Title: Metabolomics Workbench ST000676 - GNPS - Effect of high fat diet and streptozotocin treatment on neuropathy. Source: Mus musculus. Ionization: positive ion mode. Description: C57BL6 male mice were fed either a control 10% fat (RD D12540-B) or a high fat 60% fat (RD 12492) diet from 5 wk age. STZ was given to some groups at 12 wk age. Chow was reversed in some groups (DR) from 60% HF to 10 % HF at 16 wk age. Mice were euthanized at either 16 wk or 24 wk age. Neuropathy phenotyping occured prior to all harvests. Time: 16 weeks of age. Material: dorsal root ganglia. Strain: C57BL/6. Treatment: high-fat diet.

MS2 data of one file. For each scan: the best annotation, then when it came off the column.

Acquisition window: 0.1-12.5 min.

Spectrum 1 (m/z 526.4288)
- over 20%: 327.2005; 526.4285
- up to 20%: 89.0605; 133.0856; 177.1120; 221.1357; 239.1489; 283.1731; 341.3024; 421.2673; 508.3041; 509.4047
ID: Likely formula C27H56O8 ([M+NH4]+, ion C27H60NO8+). Class: Organooxygen compounds. It comes off at 2.0 min.
Peak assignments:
- 526.4285: C27H60NO8+ (precursor)
- 509.4047: C27H57O8+ (NH3 lost)
- 327.2005: C14H31O8+ (C13H29N lost)

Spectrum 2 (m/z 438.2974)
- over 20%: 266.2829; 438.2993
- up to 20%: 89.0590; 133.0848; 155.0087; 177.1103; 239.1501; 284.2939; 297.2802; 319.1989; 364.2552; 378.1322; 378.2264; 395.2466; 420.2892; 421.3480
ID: Tentative: LPE O-16:1 (C21H44NO6P, [M+H]+). Belongs to ether lysophosphatidylethanolamine. It comes off at 2.0 min.
Peak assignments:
- 438.2993: C21H45NO6P+ (precursor)
- 420.2892: C21H43NO5P+ (H2O lost)
- 284.2939: C18H38NO+ (C3H7O5P lost)
- 266.2829: C18H36N+ (C3H9O6P lost)

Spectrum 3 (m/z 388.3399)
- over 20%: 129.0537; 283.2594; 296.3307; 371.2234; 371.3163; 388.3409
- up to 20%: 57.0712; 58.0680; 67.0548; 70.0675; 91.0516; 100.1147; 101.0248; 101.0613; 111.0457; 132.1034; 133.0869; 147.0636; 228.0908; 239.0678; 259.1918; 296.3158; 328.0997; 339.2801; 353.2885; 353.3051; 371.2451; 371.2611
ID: Ion formula C22H46NO4+; adduct and structure open. It comes off at 3.0 min.
Peak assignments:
- 388.3409: C22H46NO4+ (precursor)
- 371.3163: C22H43O4+ (NH3 lost)
- 353.3051: C22H41O3+ (H2O + NH3 lost)
- 296.3307: C20H42N+ (C2H4O4 lost)
- 259.1918: C14H27O4+ (C8H19N lost)
- 129.0537: C6H9O3+

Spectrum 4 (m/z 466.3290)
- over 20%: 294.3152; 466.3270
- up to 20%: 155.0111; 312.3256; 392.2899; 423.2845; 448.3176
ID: Likely formula C23H48NO6P ([M+H]+, ion C23H49NO6P+). Class: Glycerophospholipids. It comes off at 2.9 min.
Peak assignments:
- 466.3270: C23H49NO6P+ (precursor)
- 448.3176: C23H47NO5P+ (H2O lost)
- 423.2845: C21H44O6P+ (C2H5N lost)
- 312.3256: C20H42NO+ (C3H7O5P lost)
- 294.3152: C20H40N+ (C3H9O6P lost)

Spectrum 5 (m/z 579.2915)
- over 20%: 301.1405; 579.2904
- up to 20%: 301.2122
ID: Ion formula C32H44NaO8+; adduct and structure open. It comes off at 2.3 min.
Peak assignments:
- 579.2904: C32H44NaO8+ (precursor)
- 301.2122: C18H30NaO2+
- 301.1405: C16H22NaO4+

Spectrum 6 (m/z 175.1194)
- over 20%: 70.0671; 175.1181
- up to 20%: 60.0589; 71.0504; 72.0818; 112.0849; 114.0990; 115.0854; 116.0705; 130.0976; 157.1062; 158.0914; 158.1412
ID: Putatively Arginine (C6H14N4O2, [M+H]+): N=C(N)NCCCC(N)C(=O)O. Class: Carboxylic acids and derivatives. It comes off at 1.8 min.
Peak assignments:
- 175.1181: C6H15N4O2+ (precursor)
- 158.0914: C6H12N3O2+ (NH3 lost)
- 130.0976: C5H12N3O+ (CH3NO lost)
- 116.0705: C5H10NO2+ from *CCCC(N)C(=O)O

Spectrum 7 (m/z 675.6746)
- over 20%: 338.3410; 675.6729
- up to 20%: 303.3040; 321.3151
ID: Ion formula C44H87N2O2+; adduct and structure open. Class: Fatty Acyls. It comes off at 4.5 min.
Peak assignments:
- 675.6729: C44H87N2O2+ (precursor)
- 338.3410: C22H44NO+
- 321.3151: C22H41O+
- 303.3040: C22H39+

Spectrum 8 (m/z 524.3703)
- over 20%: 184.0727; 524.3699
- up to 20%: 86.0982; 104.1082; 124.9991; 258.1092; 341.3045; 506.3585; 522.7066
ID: Lipid: LPC 18:0 (C26H54NO7P, [M+H]+). Branching and the place of the chain on the backbone are not determined. It comes off at 2.4 min.
Peak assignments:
- 524.3699: C26H55NO7P+ (precursor)
- 506.3585: C26H53NO6P+ (H2O lost)
- 341.3045: C21H41O3+ (C5H14NO4P lost)
- 184.0727: C5H15NO4P+
- 124.9991: C2H6O4P+

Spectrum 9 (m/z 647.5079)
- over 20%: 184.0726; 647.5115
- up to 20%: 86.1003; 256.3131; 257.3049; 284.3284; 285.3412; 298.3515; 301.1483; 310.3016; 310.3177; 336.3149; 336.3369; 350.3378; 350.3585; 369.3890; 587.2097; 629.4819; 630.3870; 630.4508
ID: Level 3: SM 30:1;O2 | C35H71N2O6P | [M+H]+. It comes off at 4.4 min.
Peak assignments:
- 647.5115: C35H72N2O6P+ (precursor)
- 184.0726: C5H15NO4P+

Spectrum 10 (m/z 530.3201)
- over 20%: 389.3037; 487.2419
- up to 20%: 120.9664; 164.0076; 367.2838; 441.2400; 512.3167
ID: Level 3: LPE 22:4 | C27H48NO7P | [M+H]+. It comes off at 1.8 min.
Peak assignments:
- 441.2400: C23H38O6P+ (C4H11NO lost)
- 389.3037: C25H41O3+ (C2H8NO4P lost)
- 367.2838: C22H39O4+ (C5H10NO3P lost)

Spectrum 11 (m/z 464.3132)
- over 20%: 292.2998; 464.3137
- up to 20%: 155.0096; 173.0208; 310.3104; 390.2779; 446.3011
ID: Lipid LPE O-18:2 (C23H46NO6P, [M+H]+); chains and positions are not fixed. It comes off at 2.1 min.
Peak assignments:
- 464.3137: C23H47NO6P+ (precursor)
- 446.3011: C23H45NO5P+ (H2O lost)
- 390.2779: C20H41NO4P+ (C3H6O2 lost)
- 310.3104: C20H40NO+ (C3H7O5P lost)
- 292.2998: C20H38N+ (C3H9O6P lost)
